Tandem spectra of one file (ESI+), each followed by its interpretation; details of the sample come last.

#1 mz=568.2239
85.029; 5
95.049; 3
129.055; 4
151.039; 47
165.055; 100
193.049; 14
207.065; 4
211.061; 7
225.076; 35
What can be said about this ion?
Likely formula C23H34O15 ([M+NH4]+, ion C23H38NO15+). Estimated probability 0.85. Retention time: 3.9 min.
Fragment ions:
85.029 C4H5O2+
129.055 C6H9O3+
151.039 C8H7O3+
165.055 C9H9O3+
193.049 C10H9O4+
207.065 C11H11O4+
211.061 C10H11O5+
225.076 C11H13O5+
Possible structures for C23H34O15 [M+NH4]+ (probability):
C=CC1C(OC2OC(CO)C(O)C(O)C2O)OC=C(C(=O)OC)C1CC1OC2C(O)C(O)C(O)C(O)C2O1 (0.19)
C=CC1C(OC2OC(CO)C(O)C(O)C2O)OC=C(C(=O)OC)C1CC1OCC2OC(O)C(O)C(O)C2O1 (0.04)
COC(=O)C1=COC(OC2OC(CO)C(O)C(O)C2O)C2C(COC3OC(C)C(O)C(O)C3O)=CC(O)C12 (0.03)
something else (0.74)

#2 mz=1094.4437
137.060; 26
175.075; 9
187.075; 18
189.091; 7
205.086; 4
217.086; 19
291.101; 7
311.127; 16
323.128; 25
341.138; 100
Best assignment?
Likely formula C26H34O12 ([2M+NH4]+, ion C52H72NO24+). This ion alone may not settle the call. Estimated probability 0.92. Retention time: 3.7 min.
Fragment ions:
137.060 C8H9O2+
175.075 C11H11O2+
187.075 C12H11O2+
189.091 C12H13O2+
217.086 C13H13O3+
291.101 C19H15O3+
311.127 C19H19O4+
323.128 C20H19O4+
341.138 C20H21O5+

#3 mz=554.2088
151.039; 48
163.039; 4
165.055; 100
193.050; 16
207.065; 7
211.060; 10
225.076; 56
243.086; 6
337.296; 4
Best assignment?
The ion is C22H36NO15+. Likely class: Prenol lipids. Estimated probability 0.99. Retention time: 3.7 min.
Fragment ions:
151.039 C8H7O3+
163.039 C9H7O3+
165.055 C9H9O3+
193.050 C10H9O4+
207.065 C11H11O4+
211.060 C10H11O5+
225.076 C11H13O5+
243.086 C11H15O6+

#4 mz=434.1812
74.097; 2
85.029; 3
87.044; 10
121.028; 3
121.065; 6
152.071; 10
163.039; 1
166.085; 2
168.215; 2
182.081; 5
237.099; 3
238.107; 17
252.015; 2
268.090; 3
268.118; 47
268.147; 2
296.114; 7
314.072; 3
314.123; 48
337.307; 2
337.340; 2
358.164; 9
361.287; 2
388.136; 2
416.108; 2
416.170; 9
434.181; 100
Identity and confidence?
Tentative composition C22H28NO8+. Estimated probability 0.59. Retention time: 4.0 min.
Fragment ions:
74.097 C4H12N+
85.029 C4H5O2+
87.044 C4H7O2+
121.028 C7H5O2+
121.065 C8H9O+
152.071 C8H10NO2+
182.081 C9H12NO3+
238.107 C12H16NO4+
268.118 C13H18NO5+
296.114 C14H18NO6+
314.123 C14H20NO7+
416.170 C22H26NO7+
434.181 C22H28NO8+ (precursor)

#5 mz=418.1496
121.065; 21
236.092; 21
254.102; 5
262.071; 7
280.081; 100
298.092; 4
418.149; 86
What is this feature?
The ion is C21H24NO8+. Estimated probability 0.98. Retention time: 4.3 min.
Fragment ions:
121.065 C8H9O+
236.092 C12H14NO4+
254.102 C12H16NO5+
262.071 C13H12NO5+
280.081 C13H14NO6+
418.149 C21H24NO8+ (precursor)

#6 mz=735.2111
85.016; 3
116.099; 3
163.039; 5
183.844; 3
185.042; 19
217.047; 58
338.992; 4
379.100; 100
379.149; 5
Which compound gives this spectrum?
The ion is C32H40NaO18+. Estimated probability 1.00. Retention time: 4.0 min.
Fragment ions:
163.039 C9H7O3+
185.042 C6H10NaO5+
217.047 C10H10NaO4+
379.100 C16H20NaO9+
379.149 C30H19+

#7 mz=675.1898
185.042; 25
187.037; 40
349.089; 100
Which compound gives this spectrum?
The ion is C30H36NaO16+. Estimated probability 1.00. Retention time: 3.9 min.
Fragment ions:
185.042 C6H10NaO5+
187.037 C9H8NaO3+
349.089 C15H18NaO8+

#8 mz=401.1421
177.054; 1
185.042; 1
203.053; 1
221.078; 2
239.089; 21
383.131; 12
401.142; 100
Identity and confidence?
Likely formula C16H26O10 ([M+Na]+, ion C16H26NaO10+). Estimated probability 0.99. Retention time: 3.9 min.
Fragment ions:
185.042 C6H10NaO5+
221.078 C10H14NaO4+
239.089 C10H16NaO5+
383.131 C16H24NaO9+
401.142 C16H26NaO10+ (precursor)

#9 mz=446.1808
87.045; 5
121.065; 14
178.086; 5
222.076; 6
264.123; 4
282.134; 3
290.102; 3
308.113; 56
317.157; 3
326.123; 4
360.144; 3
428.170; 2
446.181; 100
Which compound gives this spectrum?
The ion is C23H28NO8+. Estimated probability 0.94. Retention time: 4.3 min.
Fragment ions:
87.045 C4H7O2+
121.065 C8H9O+
178.086 C10H12NO2+
222.076 C11H12NO4+
264.123 C14H18NO4+
282.134 C14H20NO5+
290.102 C15H16NO5+
308.113 C15H18NO6+
326.123 C15H20NO7+
360.144 C19H22NO6+
428.170 C23H26NO7+
446.181 C23H28NO8+ (precursor)

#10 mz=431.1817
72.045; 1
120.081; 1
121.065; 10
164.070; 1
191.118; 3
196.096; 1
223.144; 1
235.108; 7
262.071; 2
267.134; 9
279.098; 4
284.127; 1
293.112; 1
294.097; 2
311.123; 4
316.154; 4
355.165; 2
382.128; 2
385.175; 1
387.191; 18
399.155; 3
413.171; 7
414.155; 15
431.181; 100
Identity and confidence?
The ion is C22H27N2O7+. Estimated probability 0.99. Retention time: 4.3 min.
Fragment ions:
72.045 C3H6NO+
120.081 C8H10N+
121.065 C8H9O+
164.070 C9H10NO2+
191.118 C11H15N2O+
196.096 C10H14NO3+
223.144 C12H19N2O2+
235.108 C12H15N2O3+
262.071 C13H12NO5+
267.134 C13H19N2O4+
279.098 C13H15N2O5+
294.097 C14H16NO6+
311.123 C14H19N2O6+
316.154 C18H22NO4+
355.165 C20H23N2O4+
382.128 C21H20NO6+
385.175 C21H25N2O5+
387.191 C21H27N2O5+
399.155 C21H23N2O6+
413.171 C22H25N2O6+
414.155 C22H24NO7+
431.181 C22H27N2O7+ (precursor)

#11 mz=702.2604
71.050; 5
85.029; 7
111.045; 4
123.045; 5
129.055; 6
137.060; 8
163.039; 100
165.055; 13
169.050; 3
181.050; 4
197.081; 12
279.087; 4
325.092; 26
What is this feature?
Likely formula C31H40O17 ([M+NH4]+, ion C31H44NO17+). Estimated probability 0.98. Retention time: 4.4 min.
Fragment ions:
71.050 C4H7O+
85.029 C4H5O2+
123.045 C7H7O2+
129.055 C6H9O3+
137.060 C8H9O2+
163.039 C9H7O3+
165.055 C9H9O3+
181.050 C9H9O4+
197.081 C10H13O4+
325.092 C15H17O8+

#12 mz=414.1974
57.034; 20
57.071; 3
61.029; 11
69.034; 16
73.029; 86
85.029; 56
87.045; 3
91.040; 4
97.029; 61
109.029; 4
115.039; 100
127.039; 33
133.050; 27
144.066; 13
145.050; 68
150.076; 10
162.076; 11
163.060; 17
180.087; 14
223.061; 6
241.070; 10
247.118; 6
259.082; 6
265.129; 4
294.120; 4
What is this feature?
Likely formula C16H28O11 ([M+NH4]+, ion C16H32NO11+). Likely class: Fatty Acyls. Estimated probability 1.00. Retention time: 3.7 min.
Fragment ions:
57.034 C3H5O+
61.029 C2H5O2+
69.034 C4H5O+
73.029 C3H5O2+
85.029 C4H5O2+
97.029 C5H5O2+
115.039 C5H7O3+
127.039 C6H7O3+
133.050 C5H9O4+
145.050 C6H9O4+
150.076 C5H12NO4+
162.076 C6H12NO4+
163.060 C6H11O5+
180.087 C6H14NO5+
223.061 C11H11O5+
247.118 C11H19O6+
Possible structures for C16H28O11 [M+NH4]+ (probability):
CC(C)CC(=O)OC1OC(COC2OCC(O)C(O)C2O)C(O)C(O)C1O (in silico) (0.13)
CCC(C)C(=O)OC1OC(COC2OCC(O)C(O)C2O)C(O)C(O)C1O (0.06)
something else (0.81)

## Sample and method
Organism: Osmanthus fragrans
MS platform: Orbitrap Fusion
Study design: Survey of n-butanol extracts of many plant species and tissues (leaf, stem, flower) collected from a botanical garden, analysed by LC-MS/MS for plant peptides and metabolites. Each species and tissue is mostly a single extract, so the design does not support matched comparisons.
Setting: botanical garden, adult live plants
Material: leaf
Data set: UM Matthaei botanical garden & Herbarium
Keywords: Plant peptides
MassIVE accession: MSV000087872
